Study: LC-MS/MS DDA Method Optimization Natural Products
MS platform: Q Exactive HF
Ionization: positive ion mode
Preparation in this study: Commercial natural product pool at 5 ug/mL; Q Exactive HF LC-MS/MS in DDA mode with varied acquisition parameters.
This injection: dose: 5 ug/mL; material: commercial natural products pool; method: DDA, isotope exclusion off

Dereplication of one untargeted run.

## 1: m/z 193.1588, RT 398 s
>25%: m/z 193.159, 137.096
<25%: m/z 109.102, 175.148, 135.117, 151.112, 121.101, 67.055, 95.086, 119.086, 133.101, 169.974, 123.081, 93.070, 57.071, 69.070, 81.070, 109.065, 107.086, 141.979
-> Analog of Cashmeran (CC1C(C)(C)C2=C(C(=O)CCC2)C1(C)C); mass difference -14.0157, -CH2. 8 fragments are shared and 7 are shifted. So [M+H]+ of C13H20O. Suggests one CH2 fewer (demethylated form or lower homolog). The formula is firmer than the structure.
Fragment ions: 67.055 C5H7+; 81.070 C6H9+; 93.070 C7H9+; 95.086 C7H11+; 107.086 C8H11+; 109.065 C7H9O+; 109.102 C8H13+; 119.086 C9H11+; 121.101 C9H13+; 123.081 C8H11O+; 133.101 C10H13+; 135.117 C10H15+; 137.096 C9H13O+; 151.112 C10H15O+; 175.148 C13H19+; 193.159 precursor

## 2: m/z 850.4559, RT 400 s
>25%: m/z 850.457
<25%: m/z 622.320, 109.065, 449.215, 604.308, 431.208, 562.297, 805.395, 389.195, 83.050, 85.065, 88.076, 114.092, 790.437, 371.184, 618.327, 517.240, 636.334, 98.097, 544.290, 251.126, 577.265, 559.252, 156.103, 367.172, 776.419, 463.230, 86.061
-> Putatively josamycin (C42H69NO15, [M+Na]+): COC1C(OC(C)=O)CC(=O)OC(C)CC=CC=CC(O)C(C)CC(CC=O)C1OC1OC(C)C(OC2CC(C)(O)C(OC(=O)CC(C)C)C(C)O2)C(N(C)C)C1O Stereochemistry is not determined.
Fragment ions: 83.050 C5H7O+; 85.065 C5H9O+ (*C(=O)CC(C)C); 88.076 C4H10NO+; 98.097 C6H12N+; 109.065 C7H9O+; 114.092 C6H12NO+; 156.103 C8H14NO2+; 251.126 C12H20NaO4+; 367.172 C17H28NaO7+; 371.184 C20H28NaO5+; 389.195 C20H30NaO6+; 431.208 C24H31O7+; 449.215 C22H34NaO8+; 517.240 C26H38NaO9+; 559.252 C28H40NaO10+; 577.265 C30H41O11+; 622.320 C30H49NNaO11+; 790.437 C40H65NNaO13+; 850.457 precursor

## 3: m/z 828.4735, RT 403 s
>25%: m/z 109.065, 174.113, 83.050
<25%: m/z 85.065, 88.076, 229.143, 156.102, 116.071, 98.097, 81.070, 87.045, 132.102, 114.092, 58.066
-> Level 2: josamycin | C42H69NO15 | [M+H]+ | COC1C(OC(C)=O)CC(=O)OC(C)CC=CC=CC(O)C(C)CC(CC=O)C1OC1OC(C)C(OC2CC(C)(O)C(OC(=O)CC(C)C)C(C)O2)C(N(C)C)C1O No standard was run, so an isomer is possible.
Fragment ions: 81.070 C6H9+; 83.050 C5H7O+; 85.065 C5H9O+ (*C(=O)CC(C)C); 87.045 C4H7O2+; 88.076 C4H10NO+; 98.097 C6H12N+; 109.065 C7H9O+; 114.092 C6H12NO+; 116.071 C5H10NO2+; 132.102 C6H14NO2+; 156.102 C8H14NO2+; 174.113 C8H16NO3+; 229.143 C12H21O4+ (*C1CC(C)(O)C(OC(=O)CC(C)C)C(C)O1)

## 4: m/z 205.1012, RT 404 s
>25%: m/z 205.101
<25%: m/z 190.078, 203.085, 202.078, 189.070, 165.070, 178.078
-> Ion formula C16H13+; adduct and structure open. Estimated probability 1.00.
Fragment ions: 189.070 C15H9+; 190.078 C15H10+•; 205.101 precursor

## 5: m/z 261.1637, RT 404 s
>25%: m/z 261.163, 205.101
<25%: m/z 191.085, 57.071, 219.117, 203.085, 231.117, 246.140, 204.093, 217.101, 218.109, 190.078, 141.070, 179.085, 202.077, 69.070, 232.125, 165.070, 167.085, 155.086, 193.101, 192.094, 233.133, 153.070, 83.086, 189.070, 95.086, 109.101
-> Ion formula C20H21+; adduct and structure open. Estimated probability 0.99.
Fragment ions: 57.071 C4H9+; 69.070 C5H9+; 83.086 C6H11+; 95.086 C7H11+; 109.101 C8H13+; 141.070 C11H9+; 153.070 C12H9+; 155.086 C12H11+; 165.070 C13H9+; 167.085 C13H11+; 179.085 C14H11+; 189.070 C15H9+; 190.078 C15H10+•; 191.085 C15H11+; 193.101 C15H13+; 203.085 C16H11+; 204.093 C16H12+•; 205.101 C16H13+; 217.101 C17H13+; 218.109 C17H14+•; 219.117 C17H15+; 231.117 C18H15+; 232.125 C18H16+•; 233.133 C18H17+; 246.140 C19H18+•; 261.163 precursor

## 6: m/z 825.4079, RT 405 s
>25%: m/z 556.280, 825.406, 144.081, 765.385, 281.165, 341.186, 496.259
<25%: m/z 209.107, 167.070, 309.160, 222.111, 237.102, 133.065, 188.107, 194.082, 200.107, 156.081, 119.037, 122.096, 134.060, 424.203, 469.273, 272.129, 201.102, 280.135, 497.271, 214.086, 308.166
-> [M+H]+ of C46H56N4O10; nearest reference CCC(=O)CC1CN(C=O)CCc2c([nH]c3ccccc23)C(C(=O)OC)(c2cc3c(cc2OC)N(C)C2C(O)(C(=O)OC)C(OC(C)=O)C4(CC)C=CCN5CCC32C54)C1, or a close isomer.
Fragment ions: 122.096 C8H12N+; 133.065 C9H9O+; 134.060 C8H8NO+; 144.081 C10H10N+; 167.070 C9H11O3+; 188.107 C12H14NO+; 194.082 C10H12NO3+; 200.107 C13H14NO+; 201.102 C12H13N2O+; 209.107 C14H13N2+; 214.086 C13H12NO2+; 237.102 C15H13N2O+; 272.129 C16H18NO3+; 281.165 C18H21N2O+; 309.160 C19H21N2O2+; 341.186 C20H25N2O3+; 424.203 C27H26N3O2+; 496.259 C31H34N3O3+; 556.280 C33H38N3O5+; 765.385 C44H53N4O8+; 825.406 precursor

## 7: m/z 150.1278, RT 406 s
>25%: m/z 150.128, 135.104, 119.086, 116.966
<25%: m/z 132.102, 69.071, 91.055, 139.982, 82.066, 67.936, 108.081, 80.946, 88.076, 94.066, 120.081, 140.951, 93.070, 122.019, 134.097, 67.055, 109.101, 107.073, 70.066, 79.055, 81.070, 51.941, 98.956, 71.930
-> Ion formula C10H16N+; adduct and structure open. Estimated probability 1.00.
Fragment ions: 67.055 C5H7+; 69.071 C5H9+; 70.066 C4H8N+; 79.055 C6H7+; 81.070 C6H9+; 82.066 C5H8N+; 91.055 C7H7+; 93.070 C7H9+; 94.066 C6H8N+; 107.073 C7H9N+•; 108.081 C7H10N+; 109.101 C8H13+; 119.086 C9H11+; 120.081 C8H10N+; 134.097 C9H12N+; 135.104 C9H13N+•; 150.128 precursor

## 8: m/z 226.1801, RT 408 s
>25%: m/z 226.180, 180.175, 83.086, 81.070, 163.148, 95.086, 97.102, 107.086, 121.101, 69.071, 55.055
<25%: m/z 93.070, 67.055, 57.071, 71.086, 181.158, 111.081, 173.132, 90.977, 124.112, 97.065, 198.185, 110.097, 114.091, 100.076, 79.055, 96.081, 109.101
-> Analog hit: FA 13:1;O2 | [M+H-H2O]+ | delta -0.9840 | +HN -O. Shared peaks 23, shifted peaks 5. That gives C13H24NO2+. Suggests O replaced by NH (such as acid to amide). Treat the relationship as a lead only.
Fragment ions: 55.055 C4H7+; 57.071 C4H9+; 67.055 C5H7+; 69.071 C5H9+; 71.086 C5H11+; 79.055 C6H7+; 81.070 C6H9+; 83.086 C6H11+; 93.070 C7H9+; 95.086 C7H11+; 96.081 C6H10N+; 97.065 C6H9O+; 97.102 C7H13+; 100.076 C5H10NO+; 107.086 C8H11+; 109.101 C8H13+; 110.097 C7H12N+; 111.081 C7H11O+; 114.091 C6H12NO+; 121.101 C9H13+; 124.112 C8H14N+; 163.148 C12H19+; 180.175 C12H22N+; 181.158 C12H21O+; 226.180 precursor

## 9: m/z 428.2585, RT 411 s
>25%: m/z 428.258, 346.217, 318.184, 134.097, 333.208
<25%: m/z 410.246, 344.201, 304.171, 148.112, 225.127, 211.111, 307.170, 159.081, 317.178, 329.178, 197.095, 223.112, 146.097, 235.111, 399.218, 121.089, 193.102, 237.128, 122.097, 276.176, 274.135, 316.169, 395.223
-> Ion formula C29H34NO2+; adduct and structure open. Estimated probability 0.92.
Fragment ions: 121.089 C8H11N+•; 122.097 C8H12N+; 134.097 C9H12N+; 146.097 C10H12N+; 148.112 C10H14N+; 159.081 C11H11O+; 193.102 C15H13+; 197.095 C14H13O+; 211.111 C15H15O+; 223.112 C16H15O+; 225.127 C16H17O+; 237.128 C17H17O+; 276.176 C20H22N+; 304.171 C21H22NO+; 307.170 C21H23O2+; 317.178 C22H23NO+•; 329.178 C23H23NO+•; 333.208 C23H27NO+•; 344.201 C24H26NO+; 346.217 C24H28NO+; 428.258 precursor

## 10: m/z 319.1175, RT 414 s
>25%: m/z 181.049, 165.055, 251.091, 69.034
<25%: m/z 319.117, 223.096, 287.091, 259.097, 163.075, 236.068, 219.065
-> [M+H]+ of Dechlorogriseofulvin (C17H18O6); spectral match. COC1=CC(=O)CC(C)C12Oc1cc(OC)cc(OC)c1C2=O. Class: Organoheterocyclic compounds / Benzofurans.
Fragment ions: 69.034 C4H5O+; 165.055 C9H9O3+; 181.049 C9H9O4+; 219.065 C12H11O4+; 223.096 C12H15O4+; 251.091 C13H15O5+; 259.097 C15H15O4+; 287.091 C16H15O5+; 319.117 precursor

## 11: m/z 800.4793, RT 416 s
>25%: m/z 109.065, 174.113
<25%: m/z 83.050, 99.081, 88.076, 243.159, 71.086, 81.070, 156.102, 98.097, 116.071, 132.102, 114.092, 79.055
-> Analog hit: Turimycin H-5 | COC1C(O)CC(=O)OC(C)CC=CC=CC(O)C(C)CC(CC=O)C1OC1OC(C)C(OC2CC(C)(O)C(OC(=O)CC(C)C)C(C)O2)C(N(C)C)C1O | [M+H]+ | delta +14.0157 | +CH2. (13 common, 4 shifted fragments) That gives C41H69NO14 ([M+H]+). Probably one more CH2 (methylated form or homolog); the site is not known.
Fragment ions: 71.086 C5H11+; 79.055 C6H7+; 81.070 C6H9+; 83.050 C5H7O+; 88.076 C4H10NO+; 98.097 C6H12N+; 99.081 C6H11O+; 109.065 C7H9O+; 114.092 C6H12NO+; 116.071 C5H10NO2+; 132.102 C6H14NO2+; 156.102 C8H14NO2+; 174.113 C8H16NO3+; 243.159 C13H23O4+

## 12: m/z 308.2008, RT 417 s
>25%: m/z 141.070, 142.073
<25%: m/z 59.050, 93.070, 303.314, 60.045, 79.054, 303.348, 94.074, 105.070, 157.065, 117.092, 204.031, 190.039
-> Ion formula C21H26NO+; adduct and structure open. Class: Naphthalenes. Estimated probability 0.94.
Fragment ions: 59.050 C3H7O+; 60.045 C2H6NO+; 79.054 C6H7+; 93.070 C7H9+; 141.070 C11H9+

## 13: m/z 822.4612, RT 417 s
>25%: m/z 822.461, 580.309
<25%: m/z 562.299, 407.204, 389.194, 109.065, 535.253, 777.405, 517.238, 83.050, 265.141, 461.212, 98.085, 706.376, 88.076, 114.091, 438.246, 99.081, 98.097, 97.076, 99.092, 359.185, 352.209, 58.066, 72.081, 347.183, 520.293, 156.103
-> C41H69NNaO14+; most likely C41H69NO14 as [M+Na]+. No structure assigned. Estimated probability 0.99.
Fragment ions: 58.066 C3H8N+; 72.081 C4H10N+; 83.050 C5H7O+; 88.076 C4H10NO+; 98.097 C6H12N+; 99.081 C6H11O+; 109.065 C7H9O+; 114.091 C6H12NO+; 156.103 C8H14NO2+; 265.141 C13H22NaO4+; 347.183 C18H28NaO5+; 352.209 C17H31NNaO5+; 359.185 C21H27O5+; 389.194 C20H30NaO6+; 407.204 C20H32NaO7+; 438.246 C21H37NNaO7+; 520.293 C28H42NO8+; 562.299 C28H45NNaO9+; 580.309 C28H47NNaO10+; 777.405 C39H62NaO14+; 822.461 precursor
Possible structures for C41H69NO14 [M+Na]+ (probability): Leucomycin A13, CCCCCC(=O)OC1C(C)OC(OC2C(C)OC(OC3C(CC=O)CC(C)C(O)C=CC=CCC(C)OC(=O)CC(O)C3OC)C(O)C2N(C)C)CC1(C)O, p=0.43; COC1C(O)CC(=O)OC(C)CC=CC=CC(O)C(C)CC(CC=O)C1OC1OC(C)C(OC2CC(C)(O)C(OC(=O)CCC(C)C)C(C)O2)C(N(C)C)C1O, p=0.07; CCCCCC(=O)OC1(C)CC(OC2C(C)OC(OC3C(CC=O)CC(C)C(O)C=CC=CCC(C)OC(=O)CC(O)C3OC)C(O)C2N(C)C)OC(C)C1O, p=0.05; none of these, p=0.45

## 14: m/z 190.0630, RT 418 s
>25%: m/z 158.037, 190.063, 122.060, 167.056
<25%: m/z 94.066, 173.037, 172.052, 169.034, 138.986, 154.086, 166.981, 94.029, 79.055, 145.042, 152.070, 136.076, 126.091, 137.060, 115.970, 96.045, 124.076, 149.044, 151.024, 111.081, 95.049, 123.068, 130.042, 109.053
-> Ion formula C8H13ClNO2+; adduct and structure open. Estimated probability 0.98.
Fragment ions: 79.055 C6H7+; 94.029 C5H4NO+; 94.066 C6H8N+; 95.049 C6H7O+; 96.045 C5H6NO+; 111.081 C7H11O+; 122.060 C7H8NO+; 124.076 C7H10NO+; 126.091 C7H12NO+; 136.076 C8H10NO+; 145.042 C7H10ClO+; 154.086 C8H12NO2+; 158.037 C7H9ClNO+; 172.052 C8H11ClNO+; 173.037 C8H10ClO2+; 190.063 precursor

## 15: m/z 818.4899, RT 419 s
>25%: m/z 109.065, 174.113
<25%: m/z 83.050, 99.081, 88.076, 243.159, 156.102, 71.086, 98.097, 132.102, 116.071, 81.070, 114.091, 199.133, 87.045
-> Ion formula C41H72NO15+; adduct and structure open. Estimated probability 0.99.
Fragment ions: 71.086 C5H11+; 83.050 C5H7O+; 88.076 C4H10NO+; 98.097 C6H12N+; 99.081 C6H11O+; 109.065 C7H9O+; 116.071 C5H10NO2+; 132.102 C6H14NO2+; 156.102 C8H14NO2+; 174.113 C8H16NO3+; 243.159 C13H23O4+

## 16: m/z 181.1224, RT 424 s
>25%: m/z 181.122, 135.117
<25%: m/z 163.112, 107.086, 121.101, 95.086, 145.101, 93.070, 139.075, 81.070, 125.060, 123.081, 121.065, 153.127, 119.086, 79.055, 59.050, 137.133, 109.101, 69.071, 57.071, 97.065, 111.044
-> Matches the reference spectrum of Dihydroactinidiolide. Formula C11H16O2, ion [M+H]+, structure CC1(C)CCCC2(C)OC(=O)C=C12. Isomers are not excluded.
Fragment ions: 57.071 C4H9+; 59.050 C3H7O+; 69.071 C5H9+; 79.055 C6H7+; 81.070 C6H9+; 93.070 C7H9+; 95.086 C7H11+; 97.065 C6H9O+; 107.086 C8H11+; 109.101 C8H13+; 111.044 C6H7O2+; 119.086 C9H11+; 121.065 C8H9O+; 121.101 C9H13+; 123.081 C8H11O+; 125.060 C7H9O2+; 135.117 C10H15+; 137.133 C10H17+; 139.075 C8H11O2+; 145.101 C11H13+; 153.127 C10H17O+; 163.112 C11H15O+; 181.122 precursor

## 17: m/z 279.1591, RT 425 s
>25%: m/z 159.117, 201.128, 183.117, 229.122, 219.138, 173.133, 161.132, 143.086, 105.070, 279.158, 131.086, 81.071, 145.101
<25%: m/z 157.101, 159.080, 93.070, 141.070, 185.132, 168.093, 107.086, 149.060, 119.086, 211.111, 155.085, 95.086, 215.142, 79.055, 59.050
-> Ion formula C16H23O4+; adduct and structure open. Class: Prenol lipids. Estimated probability 1.00.
Fragment ions: 59.050 C3H7O+; 79.055 C6H7+; 81.071 C6H9+; 93.070 C7H9+; 95.086 C7H11+; 105.070 C8H9+; 107.086 C8H11+; 119.086 C9H11+; 131.086 C10H11+; 141.070 C11H9+; 143.086 C11H11+; 145.101 C11H13+; 149.060 C9H9O2+; 157.101 C12H13+; 159.080 C11H11O+; 159.117 C12H15+; 161.132 C12H17+; 168.093 C13H12+•; 173.133 C13H17+; 183.117 C14H15+; 185.132 C14H17+; 201.128 C14H17O+; 211.111 C15H15O+; 219.138 C14H19O2+; 229.122 C15H17O2+; 279.158 precursor

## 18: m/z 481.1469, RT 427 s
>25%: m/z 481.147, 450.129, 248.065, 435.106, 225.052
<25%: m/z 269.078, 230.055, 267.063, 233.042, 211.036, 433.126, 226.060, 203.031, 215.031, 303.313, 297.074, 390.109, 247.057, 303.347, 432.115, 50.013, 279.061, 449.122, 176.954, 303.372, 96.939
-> C24H26NaO9+; most likely C24H26O9 as [M+Na]+. No structure assigned. Estimated probability 0.95.
Fragment ions: 203.031 C9H8NaO4+; 211.036 C11H8NaO3+; 215.031 C10H8NaO4+; 225.052 C12H10NaO3+; 226.060 C12H11NaO3+•; 230.055 C11H11NaO4+•; 233.042 C10H10NaO5+; 247.057 C11H12NaO5+; 248.065 C11H13NaO5+•; 267.063 C14H12NaO4+; 269.078 C14H14NaO4+; 297.074 C15H14NaO5+; 433.126 C23H22NaO7+; 435.106 C22H20NaO8+; 450.129 C23H23NaO8+•; 481.147 precursor

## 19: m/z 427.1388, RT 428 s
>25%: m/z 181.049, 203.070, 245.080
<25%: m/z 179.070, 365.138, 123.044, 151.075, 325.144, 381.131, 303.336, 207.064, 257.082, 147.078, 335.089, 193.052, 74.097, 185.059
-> C23H23O8+; most likely C23H22O8 as [M+H]+. No structure assigned. Estimated probability 0.98.
Fragment ions: 123.044 C7H7O2+; 151.075 C9H11O2+; 179.070 C10H11O3+; 181.049 C9H9O4+; 185.059 C12H9O2+; 203.070 C12H11O3+; 245.080 C14H13O4+; 257.082 C15H13O4+; 325.144 C20H21O4+
Possible structures for C23H22O8 [M+H]+ (probability): COc1cc2c(cc1OC)C1(O)C(=O)c3ccc4c(c3OC1C(O)O2)C=CC(C)(C)O4, p=0.18; COc1cc2c(cc1OC)C(=O)C(Oc1c(C(=O)O)ccc3c1C=CC(C)(C)O3)CO2, p=0.08; C=C(C)C1Cc2c(ccc3c2OC2C(O)Oc4cc(OC)c(OC)cc4C2(O)C3=O)O1, p=0.07; none of these, p=0.67

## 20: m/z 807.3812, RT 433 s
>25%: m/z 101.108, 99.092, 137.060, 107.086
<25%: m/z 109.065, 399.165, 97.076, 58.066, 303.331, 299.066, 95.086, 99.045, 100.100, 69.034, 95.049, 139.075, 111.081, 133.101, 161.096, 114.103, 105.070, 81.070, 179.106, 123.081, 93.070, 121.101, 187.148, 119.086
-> C42H55N4O12+; most likely C42H54N4O12 as [M+H]+. No structure assigned. Class: Naphthofurans. Estimated probability 0.92.
Fragment ions: 58.066 C3H8N+; 69.034 C4H5O+; 81.070 C6H9+; 93.070 C7H9+; 95.049 C6H7O+; 95.086 C7H11+; 97.076 C5H9N2+; 99.045 C5H7O2+; 99.092 C5H11N2+; 101.108 C5H13N2+; 105.070 C8H9+; 107.086 C8H11+; 109.065 C7H9O+; 111.081 C7H11O+; 114.103 C5H12N3+; 119.086 C9H11+; 121.101 C9H13+; 123.081 C8H11O+; 133.101 C10H13+; 137.060 C8H9O2+; 139.075 C8H11O2+; 161.096 C11H13O+; 187.148 C14H19+; 299.066 C15H11N2O5+; 399.165 C19H27O9+
Possible structures for C42H54N4O12 [M+H]+ (probability): CC(=O)OC1C(C)C(=O)C=COC2(C)Oc3c(C)c(O)c4c(O)c(c(C=NN5CCN(C)CC5)c(O)c4c3C2=O)NC(=O)C(C)=CC=CC(C)C(O)C(C)C(O)C1C, p=0.19; none of these, p=0.81
